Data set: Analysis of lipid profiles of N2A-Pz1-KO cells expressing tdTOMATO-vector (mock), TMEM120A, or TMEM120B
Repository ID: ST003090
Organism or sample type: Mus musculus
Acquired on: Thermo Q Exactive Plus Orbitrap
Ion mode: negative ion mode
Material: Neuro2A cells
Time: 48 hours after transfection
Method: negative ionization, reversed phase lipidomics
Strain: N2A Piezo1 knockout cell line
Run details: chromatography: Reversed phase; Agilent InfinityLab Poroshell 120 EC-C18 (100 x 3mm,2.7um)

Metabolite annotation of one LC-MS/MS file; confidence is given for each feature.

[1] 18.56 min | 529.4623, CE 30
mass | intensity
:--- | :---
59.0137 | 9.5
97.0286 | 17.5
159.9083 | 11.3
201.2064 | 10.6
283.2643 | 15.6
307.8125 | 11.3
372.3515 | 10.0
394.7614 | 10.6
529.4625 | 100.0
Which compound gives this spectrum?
Unknown.

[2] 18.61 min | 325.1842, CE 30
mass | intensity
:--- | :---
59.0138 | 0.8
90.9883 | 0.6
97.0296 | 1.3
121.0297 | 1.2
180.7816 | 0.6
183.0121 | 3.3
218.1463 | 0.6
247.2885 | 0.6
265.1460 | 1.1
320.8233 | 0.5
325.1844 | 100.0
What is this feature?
C18H29O3S-; most likely C18H30O3S as [M-H]-. No structure assigned. Likely class: Benzene and substituted derivatives.
Peaks: 325.1844 C18H29O3S- precursor; 183.0121 C8H7O3S-; 121.0297 C7H5O2-; 97.0296 C5H5O2-; 59.0138 C2H3O2-
Chance of each structure for C18H30O3S [M-H]-: 0.30 Dodecylbenzenesulfonic acid, CCCCCCCCCCCCc1ccc(S(=O)(=O)O)cc1; 0.09 4-dodecan-3-ylbenzenesulfonic acid, CCCCCCCCCC(CC)c1ccc(S(=O)(=O)O)cc1; 0.06 3-dodecylbenzenesulfonic acid, CCCCCCCCCCCCc1cccc(S(=O)(=O)O)c1; 0.04 2-dodecylbenzenesulfonic acid, CCCCCCCCCCCCc1ccccc1S(=O)(=O)O; 0.03 4-dodecan-4-ylbenzenesulfonic acid, CCCCCCCCC(CCC)c1ccc(S(=O)(=O)O)cc1; 0.48 something else

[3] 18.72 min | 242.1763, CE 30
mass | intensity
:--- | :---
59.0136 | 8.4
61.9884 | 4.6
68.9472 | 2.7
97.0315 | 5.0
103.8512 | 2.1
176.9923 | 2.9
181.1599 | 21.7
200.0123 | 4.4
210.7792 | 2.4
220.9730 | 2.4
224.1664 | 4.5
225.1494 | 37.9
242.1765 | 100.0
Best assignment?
The ion is C13H24NO3-. Likely class: Fatty Acyls.
Peaks: 242.1765 C13H24NO3- precursor; 225.1494 C13H21O3- (NH3 lost); 224.1664 C13H22NO2- (H2O lost); 181.1599 C12H21O- (CH3NO2 lost); 59.0136 C2H3O2-

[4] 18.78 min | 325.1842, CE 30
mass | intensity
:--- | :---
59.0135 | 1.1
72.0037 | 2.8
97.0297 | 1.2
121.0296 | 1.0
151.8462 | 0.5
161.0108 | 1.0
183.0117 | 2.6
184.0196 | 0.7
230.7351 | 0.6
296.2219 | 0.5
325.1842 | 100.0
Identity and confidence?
C18H29O3S-; most likely C18H30O3S as [M-H]-. No structure assigned. Likely class: Benzene and substituted derivatives.
Peaks: 325.1842 C18H29O3S- precursor; 184.0196 C8H8O3S-•; 183.0117 C8H7O3S-; 121.0296 C7H5O2-; 97.0297 C5H5O2-; 59.0135 C2H3O2-
Chance of each structure for C18H30O3S [M-H]-: 0.30 Dodecylbenzenesulfonic acid, CCCCCCCCCCCCc1ccc(S(=O)(=O)O)cc1; 0.09 4-dodecan-3-ylbenzenesulfonic acid, CCCCCCCCCC(CC)c1ccc(S(=O)(=O)O)cc1; 0.06 3-dodecylbenzenesulfonic acid, CCCCCCCCCCCCc1cccc(S(=O)(=O)O)c1; 0.04 2-dodecylbenzenesulfonic acid, CCCCCCCCCCCCc1ccccc1S(=O)(=O)O; 0.03 4-dodecan-4-ylbenzenesulfonic acid, CCCCCCCCC(CCC)c1ccc(S(=O)(=O)O)cc1; 0.48 something else

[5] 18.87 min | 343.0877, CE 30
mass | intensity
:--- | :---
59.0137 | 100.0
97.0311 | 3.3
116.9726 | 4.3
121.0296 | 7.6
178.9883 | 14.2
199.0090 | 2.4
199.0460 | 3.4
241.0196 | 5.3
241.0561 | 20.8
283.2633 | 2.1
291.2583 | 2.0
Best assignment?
No confident match or formula.

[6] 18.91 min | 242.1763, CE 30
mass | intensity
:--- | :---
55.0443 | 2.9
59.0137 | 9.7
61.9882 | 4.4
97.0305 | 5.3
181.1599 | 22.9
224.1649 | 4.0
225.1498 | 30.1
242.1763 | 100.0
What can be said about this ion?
The ion is C13H24NO3-. Likely class: Fatty Acyls.
Peaks: 242.1763 C13H24NO3- precursor; 225.1498 C13H21O3- (NH3 lost); 224.1649 C13H22NO2- (H2O lost); 181.1599 C12H21O- (CH3NO2 lost); 97.0305 C5H5O2-; 59.0137 C2H3O2-

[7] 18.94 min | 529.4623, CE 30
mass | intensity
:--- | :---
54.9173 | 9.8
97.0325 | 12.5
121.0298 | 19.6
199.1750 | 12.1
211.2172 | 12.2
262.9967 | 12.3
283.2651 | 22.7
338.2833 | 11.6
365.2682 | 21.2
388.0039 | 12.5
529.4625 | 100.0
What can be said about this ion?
No annotation.

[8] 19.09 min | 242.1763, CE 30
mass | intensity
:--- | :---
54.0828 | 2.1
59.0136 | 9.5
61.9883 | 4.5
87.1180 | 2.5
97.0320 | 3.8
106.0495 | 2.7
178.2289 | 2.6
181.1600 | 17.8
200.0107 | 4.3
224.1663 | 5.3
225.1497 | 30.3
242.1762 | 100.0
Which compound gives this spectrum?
The ion is C13H24NO3-. Likely class: Fatty Acyls.
Peaks: 242.1762 C13H24NO3- precursor; 225.1497 C13H21O3- (NH3 lost); 224.1663 C13H22NO2- (H2O lost); 181.1600 C12H21O- (CH3NO2 lost); 87.1180 C6H15-; 59.0136 C2H3O2-

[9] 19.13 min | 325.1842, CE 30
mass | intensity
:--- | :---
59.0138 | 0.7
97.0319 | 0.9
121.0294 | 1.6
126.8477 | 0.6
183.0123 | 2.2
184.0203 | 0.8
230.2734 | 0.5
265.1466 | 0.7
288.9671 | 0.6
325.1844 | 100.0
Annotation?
C18H29O3S-; most likely C18H30O3S as [M-H]-. No structure assigned. Likely class: Benzene and substituted derivatives.
Peaks: 325.1844 C18H29O3S- precursor; 184.0203 C8H8O3S-•; 183.0123 C8H7O3S-; 121.0294 C7H5O2-; 59.0138 C2H3O2-
Chance of each structure for C18H30O3S [M-H]-: 0.30 Dodecylbenzenesulfonic acid, CCCCCCCCCCCCc1ccc(S(=O)(=O)O)cc1; 0.09 4-dodecan-3-ylbenzenesulfonic acid, CCCCCCCCCC(CC)c1ccc(S(=O)(=O)O)cc1; 0.06 3-dodecylbenzenesulfonic acid, CCCCCCCCCCCCc1cccc(S(=O)(=O)O)c1; 0.04 2-dodecylbenzenesulfonic acid, CCCCCCCCCCCCc1ccccc1S(=O)(=O)O; 0.03 4-dodecan-4-ylbenzenesulfonic acid, CCCCCCCCC(CCC)c1ccc(S(=O)(=O)O)cc1; 0.48 something else

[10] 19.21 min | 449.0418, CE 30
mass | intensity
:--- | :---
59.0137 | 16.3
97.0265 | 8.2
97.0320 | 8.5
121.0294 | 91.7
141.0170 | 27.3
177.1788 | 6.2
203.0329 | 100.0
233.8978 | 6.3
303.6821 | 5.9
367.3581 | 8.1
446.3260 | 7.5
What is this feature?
Unassigned.

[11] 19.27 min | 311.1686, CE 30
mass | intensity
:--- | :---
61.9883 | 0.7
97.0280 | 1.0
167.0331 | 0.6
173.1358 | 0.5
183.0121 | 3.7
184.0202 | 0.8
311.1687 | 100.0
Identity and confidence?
The ion is C17H27O3S-. Likely class: Benzene and substituted derivatives.
Peaks: 311.1687 C17H27O3S- precursor; 184.0202 C8H8O3S-•; 183.0121 C8H7O3S-; 173.1358 C10H21S-

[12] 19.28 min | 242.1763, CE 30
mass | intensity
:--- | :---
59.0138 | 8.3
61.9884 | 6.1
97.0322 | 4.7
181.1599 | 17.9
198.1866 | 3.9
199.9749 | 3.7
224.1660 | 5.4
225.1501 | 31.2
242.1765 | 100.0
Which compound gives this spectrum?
The ion is C13H24NO3-. Likely class: Fatty Acyls.
Peaks: 242.1765 C13H24NO3- precursor; 225.1501 C13H21O3- (NH3 lost); 224.1660 C13H22NO2- (H2O lost); 198.1866 C12H24NO- (CO2 lost); 181.1599 C12H21O- (CH3NO2 lost); 59.0138 C2H3O2-

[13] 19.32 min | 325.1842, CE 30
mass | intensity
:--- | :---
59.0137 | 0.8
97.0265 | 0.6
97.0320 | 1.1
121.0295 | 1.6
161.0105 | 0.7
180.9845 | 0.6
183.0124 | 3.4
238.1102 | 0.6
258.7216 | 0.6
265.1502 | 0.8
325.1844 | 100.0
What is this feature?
C18H29O3S-; most likely C18H30O3S as [M-H]-. No structure assigned. Likely class: Benzene and substituted derivatives.
Peaks: 325.1844 C18H29O3S- precursor; 183.0124 C8H7O3S-; 121.0295 C7H5O2-; 59.0137 C2H3O2-
Chance of each structure for C18H30O3S [M-H]-: 0.30 Dodecylbenzenesulfonic acid, CCCCCCCCCCCCc1ccc(S(=O)(=O)O)cc1; 0.09 4-dodecan-3-ylbenzenesulfonic acid, CCCCCCCCCC(CC)c1ccc(S(=O)(=O)O)cc1; 0.09 2-dodecylbenzenesulfonic acid, CCCCCCCCCCCCc1ccccc1S(=O)(=O)O; 0.06 3-dodecylbenzenesulfonic acid, CCCCCCCCCCCCc1cccc(S(=O)(=O)O)c1; 0.04 4-dodecan-5-ylbenzenesulfonic acid, CCCCCCCC(CCCC)c1ccc(S(=O)(=O)O)cc1; 0.42 something else

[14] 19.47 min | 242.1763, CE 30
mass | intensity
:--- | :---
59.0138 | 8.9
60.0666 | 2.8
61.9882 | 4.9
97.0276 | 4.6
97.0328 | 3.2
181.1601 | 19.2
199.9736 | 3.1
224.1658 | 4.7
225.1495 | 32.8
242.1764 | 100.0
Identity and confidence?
The ion is C13H24NO3-. Likely class: Fatty Acyls.
Peaks: 242.1764 C13H24NO3- precursor; 225.1495 C13H21O3- (NH3 lost); 224.1658 C13H22NO2- (H2O lost); 181.1601 C12H21O- (CH3NO2 lost); 59.0138 C2H3O2-

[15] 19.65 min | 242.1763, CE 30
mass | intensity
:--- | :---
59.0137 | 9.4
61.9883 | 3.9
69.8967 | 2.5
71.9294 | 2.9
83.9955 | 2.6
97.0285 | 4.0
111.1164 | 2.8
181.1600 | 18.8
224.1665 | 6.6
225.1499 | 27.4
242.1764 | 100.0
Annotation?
The ion is C13H24NO3-. Likely class: Fatty Acyls.
Peaks: 242.1764 C13H24NO3- precursor; 225.1499 C13H21O3- (NH3 lost); 224.1665 C13H22NO2- (H2O lost); 181.1600 C12H21O- (CH3NO2 lost); 97.0285 C5H5O2-; 59.0137 C2H3O2-

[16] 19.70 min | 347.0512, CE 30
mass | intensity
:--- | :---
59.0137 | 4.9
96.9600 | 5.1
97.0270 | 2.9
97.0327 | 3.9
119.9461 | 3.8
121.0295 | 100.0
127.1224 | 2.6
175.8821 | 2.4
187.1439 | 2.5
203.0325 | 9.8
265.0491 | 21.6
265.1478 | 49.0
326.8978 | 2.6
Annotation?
Unassigned.

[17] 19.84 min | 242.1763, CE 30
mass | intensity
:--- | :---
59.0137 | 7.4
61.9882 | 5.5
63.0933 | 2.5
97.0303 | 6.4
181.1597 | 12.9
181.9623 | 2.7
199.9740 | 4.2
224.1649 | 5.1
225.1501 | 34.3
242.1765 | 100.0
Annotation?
The ion is C13H24NO3-. Likely class: Fatty Acyls.
Peaks: 242.1765 C13H24NO3- precursor; 225.1501 C13H21O3- (NH3 lost); 224.1649 C13H22NO2- (H2O lost); 181.1597 C12H21O- (CH3NO2 lost); 97.0303 C5H5O2-; 59.0137 C2H3O2-

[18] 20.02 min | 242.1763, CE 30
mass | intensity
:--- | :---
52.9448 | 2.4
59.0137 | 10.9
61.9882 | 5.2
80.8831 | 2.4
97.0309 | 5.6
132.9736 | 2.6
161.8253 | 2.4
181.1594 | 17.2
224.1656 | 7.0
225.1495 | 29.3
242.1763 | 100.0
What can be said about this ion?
The ion is C13H24NO3-. Likely class: Fatty Acyls.
Peaks: 242.1763 C13H24NO3- precursor; 225.1495 C13H21O3- (NH3 lost); 224.1656 C13H22NO2- (H2O lost); 181.1594 C12H21O- (CH3NO2 lost); 59.0137 C2H3O2-

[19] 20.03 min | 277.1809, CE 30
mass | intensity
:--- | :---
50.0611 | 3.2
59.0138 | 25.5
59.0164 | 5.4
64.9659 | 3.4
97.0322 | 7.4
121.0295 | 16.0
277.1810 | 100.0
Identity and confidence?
The ion is C17H25O3-.
Peaks: 277.1810 C17H25O3- precursor; 121.0295 C7H5O2-; 59.0138 C2H3O2-

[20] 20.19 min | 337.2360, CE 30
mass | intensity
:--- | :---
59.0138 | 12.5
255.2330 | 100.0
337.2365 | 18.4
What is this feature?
The ion is C18H34NaO4-. Another ion of the same compound would help confirm this.
Peaks: 337.2365 C18H34NaO4- precursor; 255.2330 C16H31O2- (C2H3NaO2 lost); 59.0138 C2H3O2-
